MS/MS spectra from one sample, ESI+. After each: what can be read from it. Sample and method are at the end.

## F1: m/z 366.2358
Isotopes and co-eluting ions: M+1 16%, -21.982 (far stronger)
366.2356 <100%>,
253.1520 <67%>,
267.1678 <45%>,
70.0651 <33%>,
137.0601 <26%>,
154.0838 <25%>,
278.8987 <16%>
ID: C17H33N3NaO4+; most likely C17H33N3O4 as [M+Na]+. No structure assigned. Estimated probability 0.98. Eluted at 2.2 min. CE 50.
Assigned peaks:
m/z 70.0651 C4H8N+
m/z 137.0601 C8H9O2+
m/z 154.0838 C6H13NNaO2+
m/z 253.1520 C11H22N2NaO3+
m/z 267.1678 C12H24N2NaO3+ (loss of C5H9NO)
m/z 366.2356 C17H33N3NaO4+ precursor

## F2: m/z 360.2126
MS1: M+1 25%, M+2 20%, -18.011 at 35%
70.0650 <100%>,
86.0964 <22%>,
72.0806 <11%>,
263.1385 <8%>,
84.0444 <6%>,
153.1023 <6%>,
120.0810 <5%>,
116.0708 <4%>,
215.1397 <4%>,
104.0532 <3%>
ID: C16H30N3O6+; most likely C16H29N3O6 as [M+H]+. No structure assigned. Estimated probability 0.93. Eluted at 2.2 min. CE 50.
Assigned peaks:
m/z 70.0650 C4H8N+
m/z 72.0806 C4H10N+
m/z 84.0444 C4H6NO+
m/z 86.0964 C5H12N+
m/z 120.0810 C8H10N+
m/z 153.1023 C8H13N2O+
m/z 263.1385 C14H19N2O3+ (loss of C2H11NO3)

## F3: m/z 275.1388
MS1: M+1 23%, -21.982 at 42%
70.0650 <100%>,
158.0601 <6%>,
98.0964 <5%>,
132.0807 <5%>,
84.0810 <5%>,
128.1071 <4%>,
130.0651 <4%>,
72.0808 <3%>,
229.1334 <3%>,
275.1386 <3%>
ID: C15H19N2O3+; most likely C15H18N2O3 as [M+H]+. No structure assigned. Estimated probability 0.97. Eluted at 2.2 min. CE 50.
Assigned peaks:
m/z 70.0650 C4H8N+
m/z 84.0810 C5H10N+
m/z 98.0964 C6H12N+
m/z 128.1071 C7H14NO+
m/z 132.0807 C9H10N+
m/z 158.0601 C10H8NO+
m/z 275.1386 C15H19N2O3+ precursor

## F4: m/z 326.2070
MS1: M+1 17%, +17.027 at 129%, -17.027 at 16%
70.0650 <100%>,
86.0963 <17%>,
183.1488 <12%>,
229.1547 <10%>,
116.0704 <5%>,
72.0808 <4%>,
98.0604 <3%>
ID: C16H28N3O4+; most likely C16H27N3O4 as [M+H]+. No structure assigned. Estimated probability 0.99. Eluted at 2.2 min. CE 50.
Assigned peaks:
m/z 70.0650 C4H8N+
m/z 72.0808 C4H10N+
m/z 86.0963 C5H12N+
m/z 116.0704 C5H10NO2+
m/z 183.1488 C10H19N2O+
m/z 229.1547 C11H21N2O3+ (loss of C5H7NO)
Chance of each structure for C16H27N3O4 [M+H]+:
Pro-Ile-Pro, CCC(C)C(NC(=O)C1CCCN1)C(=O)N1CCCC1C(=O)O: 0.16
Ile-Pro-Pro, CCC(C)C(N)C(=O)N1CCCC1C(=O)N1CCCC1C(=O)O: 0.08
Pro-Leu-Pro, CC(C)CC(NC(=O)C1CCCN1)C(=O)N1CCCC1C(=O)O: 0.07
not listed: 0.69

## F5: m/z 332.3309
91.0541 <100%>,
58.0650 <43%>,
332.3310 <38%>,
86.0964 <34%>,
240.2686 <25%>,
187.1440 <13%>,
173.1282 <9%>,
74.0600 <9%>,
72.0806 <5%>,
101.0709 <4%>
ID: [M]+ of C23H42N: Benzyl-dimethyl-tetradecylammonium, CCCCCCCCCCCCCC[N+](C)(C)Cc1ccccc1, or an isomer much like it. Likely class: Benzene and substituted derivatives. Estimated probability 0.91. Eluted at 2.2 min. CE 50.
Assigned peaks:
m/z 58.0650 C3H8N+
m/z 72.0806 C4H10N+
m/z 86.0964 C5H12N+
m/z 91.0541 C7H7+
m/z 240.2686 C16H34N+ (loss of C7H8)
m/z 332.3310 C23H42N+ precursor
Chance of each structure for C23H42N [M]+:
Benzyl-dimethyl-tetradecylammonium, CCCCCCCCCCCCCC[N+](C)(C)Cc1ccccc1: 0.91
not listed: 0.09

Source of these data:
Organism or sample type: Escherichia coli
MS platform: Thermo Orbitrap Exploris 240
Run details: dose: 4x MIC; time: 4 h; strain: clinical isolate; material: culture supernatant
Study: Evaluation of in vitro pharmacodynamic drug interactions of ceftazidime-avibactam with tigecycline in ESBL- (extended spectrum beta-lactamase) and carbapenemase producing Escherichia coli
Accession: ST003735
